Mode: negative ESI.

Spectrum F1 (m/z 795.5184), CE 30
60.007 (3), 155.174 (4), 181.052 (4), 259.242 (6), 281.249 (100, C18H33O2-), 303.233 (62, C20H31O2-), 795.512 (21, C44H76O10P- (precursor))
Which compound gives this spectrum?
Ion formula probably C44H76O10P-. Elutes at 13.7 min.

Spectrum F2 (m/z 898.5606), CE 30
59.013 (2), 78.959 (4, O3P-), 168.043 (8, C4H11NO4P-), 205.196 (3), 224.069 (6, C7H15NO5P-), 259.244 (9, C19H31-), 283.242 (10, C21H31-), 303.233 (100, C20H31O2-), 304.237 (2), 327.232 (28, C22H31O2-), 528.305 (3), 838.540 (17, C49H77NO8P- (loss of C2H4O2))
What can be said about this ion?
Level 3: PC 20:4_22:6 | C50H80NO8P | [M+HCOO]-. Elutes at 13.7 min.

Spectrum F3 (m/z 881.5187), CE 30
59.013 (3), 78.959 (28, O3P-), 96.970 (9, H2O4P-), 152.996 (28, C3H6O5P-), 223.002 (10, C6H8O7P-), 241.012 (59, C6H10O8P-), 255.233 (100, C16H31O2-), 259.022 (6, C6H12O9P-), 283.243 (14, C21H31-), 297.037 (3), 315.049 (3), 327.232 (19), 391.225 (12, C19H36O6P-), 553.276 (8), 881.519 (44, C47H78O13P- (precursor))
What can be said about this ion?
Lipid: PI 16:0_22:6 (C47H79O13P, [M-H]-). Elutes at 13.7 min.

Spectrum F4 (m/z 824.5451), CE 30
63.916 (2), 145.042 (3), 168.043 (5, C4H11NO4P-), 271.944 (3), 277.217 (44, C18H29O2-), 279.233 (100, C18H31O2-), 299.791 (3), 464.241 (3), 764.521 (16)
What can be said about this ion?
Head-group and chain ions give phosphatidylcholine: PC 18:2_18:3, C44H78NO8P, [M+HCOO]-. Elutes at 13.8 min.

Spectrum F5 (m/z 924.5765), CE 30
149.846 (15), 214.794 (18), 327.232 (20), 329.249 (100, C22H33O2-), 388.778 (20), 573.936 (23), 588.633 (21), 864.557 (25, C51H79NO8P- (loss of C2H4O2))
Which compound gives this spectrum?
Head-group and chain ions give phosphatidylcholine: PC 22:5_22:6, C52H82NO8P, [M+HCOO]-. Double-bond positions are not determined. Elutes at 13.8 min.

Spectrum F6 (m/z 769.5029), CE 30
152.996 (8, C3H6O5P-), 279.233 (100, C18H31O2-), 769.502 (16, C42H74O10P- (precursor))
Annotation?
Level 3: PG 18:2_18:2 | C42H75O10P | [M-H]-. Elutes at 13.8 min.

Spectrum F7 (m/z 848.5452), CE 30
59.013 (2), 78.959 (4, O3P-), 168.043 (8, C4H11NO4P-), 224.069 (3), 229.196 (8, C17H25-), 253.197 (3), 253.217 (100, C16H29O2-), 254.219 (2), 283.243 (29, C21H31-), 327.232 (65, C22H31O2-), 478.294 (13, C23H45NO7P-), 788.522 (36, C45H75NO8P- (loss of C2H4O2))
What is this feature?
Lipid: PC 16:1_22:6 (C46H78NO8P, [M+HCOO]-). Chain lengths come from the fragments; sn-positions and double-bond positions are open. Elutes at 13.9 min.

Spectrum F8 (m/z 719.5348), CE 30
78.959 (50, O3P-), 95.939 (3), 168.043 (68, C4H11NO4P-), 265.093 (3), 404.119 (3), 433.891 (3), 659.406 (4), 659.513 (100, C36H72N2O6P- (loss of C2H4O2)), 702.855 (3)
Identity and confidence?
Fragments are those of a sphingomyelin. Mass fits SM 32:1;O2, C37H75N2O6P, as [M+HCOO]-. Elutes at 13.9 min.

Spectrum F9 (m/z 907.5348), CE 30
78.959 (21, O3P-), 152.995 (18, C3H6O5P-), 175.075 (5), 223.002 (5, C6H8O7P-), 241.012 (26, C6H10O8P-), 279.233 (11, C18H31O2-), 281.248 (100, C18H33O2-), 327.233 (8, C22H31O2-), 374.421 (5), 377.087 (5, C18H17O9-), 579.298 (6), 771.627 (5), 875.892 (7), 907.523 (21)
Annotation?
Level 3: PI 18:1_22:6 | C49H81O13P | [M-H]-. Elutes at 14.0 min.

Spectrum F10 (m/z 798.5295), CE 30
58.004 (10), 59.013 (8, C2H3O2-), 99.905 (11), 200.146 (11), 227.202 (56, C14H27O2-), 282.690 (10), 303.233 (100, C20H31O2-), 364.698 (11), 367.403 (11), 722.630 (13), 738.505 (43)
What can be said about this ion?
PC 14:0_20:4, C42H76NO8P, [M+HCOO]-; phosphatidylcholine by its class-specific fragments. Double-bond positions are not determined. Elutes at 14.1 min.

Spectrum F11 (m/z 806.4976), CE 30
78.959 (14, O3P-), 152.996 (37, C3H6O5P-), 255.211 (2), 255.233 (100, C16H31O2-), 283.243 (3), 327.231 (4, C15H36O5P-), 391.224 (19, C19H36O6P-), 409.235 (9, C19H38O7P-), 719.469 (19)
Annotation?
Level 3: PS 16:0_22:6 | C44H74NO10P | [M-H]-. Elutes at 14.2 min.

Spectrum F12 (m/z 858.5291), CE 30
60.971 (13), 78.959 (47, O3P-), 84.956 (13), 107.001 (12), 125.126 (13), 152.996 (92, C3H6O5P-), 303.231 (23), 331.264 (100, C22H35O2-), 467.257 (50, C25H40O6P-), 613.453 (16), 762.838 (16), 771.498 (28, C45H72O8P- (loss of C3H5NO2))
Best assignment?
phosphatidylserine; PS 20:4_22:4; C48H78NO10P; [M-H]-. Elutes at 14.2 min.

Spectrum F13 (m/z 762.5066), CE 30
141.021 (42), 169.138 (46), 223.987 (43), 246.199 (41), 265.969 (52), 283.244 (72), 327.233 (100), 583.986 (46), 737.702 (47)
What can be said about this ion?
No confident match or formula. Elutes at 14.4 min.

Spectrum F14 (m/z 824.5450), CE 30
59.988 (2), 105.856 (2), 121.923 (3), 224.069 (3), 253.217 (70, C16H29O2-), 255.313 (3), 259.244 (6), 265.744 (2), 303.233 (100, C20H31O2-), 306.672 (3), 358.313 (3), 444.846 (3), 449.902 (3), 471.819 (3), 478.294 (4), 510.402 (3), 615.548 (3), 764.525 (35, C43H75NO8P- (loss of C2H4O2))
What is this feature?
Head-group and chain ions give phosphatidylcholine: PC 16:1_20:4, C44H78NO8P, [M+HCOO]-. Elutes at 14.4 min.

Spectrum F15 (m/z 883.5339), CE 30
78.959 (35, O3P-), 96.969 (10, H2O4P-), 152.996 (29, C3H6O5P-), 223.001 (14, C6H8O7P-), 241.012 (65, C6H10O8P-), 255.233 (20, C16H31O2-), 259.023 (7, C6H12O9P-), 259.244 (6, C19H31-), 281.249 (100, C18H33O2-), 297.040 (6, C16H9O6-), 303.233 (52, C20H31O2-), 315.050 (2), 329.251 (7), 417.241 (13, C21H38O6P-), 579.295 (7, C27H48O11P-), 883.535 (55, C47H80O13P- (precursor))
Identity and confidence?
Level 3: PI 18:1_20:4 | C47H81O13P | [M-H]-. Elutes at 14.5 min.

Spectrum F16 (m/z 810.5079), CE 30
59.013 (10, C2H3O2-), 78.959 (10, O3P-), 140.012 (17, C2H7NO4P-), 196.038 (11, C5H11NO5P-), 204.259 (3), 229.061 (3), 259.244 (5, C19H31-), 283.243 (20, C21H31-), 303.233 (100, C20H31O2-), 327.233 (47, C22H31O2-), 500.275 (4), 524.277 (4, C27H43NO7P-), 810.506 (19, C47H73NO8P- (precursor))
Annotation?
PE 20:4_22:6, C47H74NO8P, [M-H]-; phosphatidylethanolamine by its class-specific fragments. Elutes at 14.5 min.

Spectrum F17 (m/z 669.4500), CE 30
78.959 (12, O3P-), 86.930 (7), 89.110 (7), 152.996 (47, C3H6O5P-), 242.744 (9), 243.276 (8), 253.217 (100, C16H29O2-), 279.233 (18, C18H31O2-)
What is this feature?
phosphatidic acid; PA 16:1_18:2; C37H67O8P; [M-H]-. Double-bond positions are not determined. Elutes at 14.6 min.

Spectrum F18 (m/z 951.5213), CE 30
53.065 (3), 78.959 (27, O3P-), 100.008 (4), 152.996 (33), 223.001 (13), 241.011 (65), 255.233 (6, C16H31O2-), 259.244 (7, C19H31-), 281.248 (100, C18H33O2-), 303.233 (69, C20H31O2-), 315.051 (4), 417.240 (16), 421.780 (4), 822.952 (5), 883.533 (71)
Identity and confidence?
[M-H+HCOONa]- of PI 38:5, C47H81O13P. Another ion of the same compound would help confirm this. Estimated probability 0.90. Elutes at 14.6 min.

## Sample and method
Acquired on: Thermo Q Exactive Orbitrap
Method: negative mode
Run type: pooled QC
Sample metadata: genotype: WT; chromatography: Reversed phase; Imtakt Cadenza CD-C18 (150 x 2.1mm, 3um); sample source: Heart; treatment: High Fat Diet
Title: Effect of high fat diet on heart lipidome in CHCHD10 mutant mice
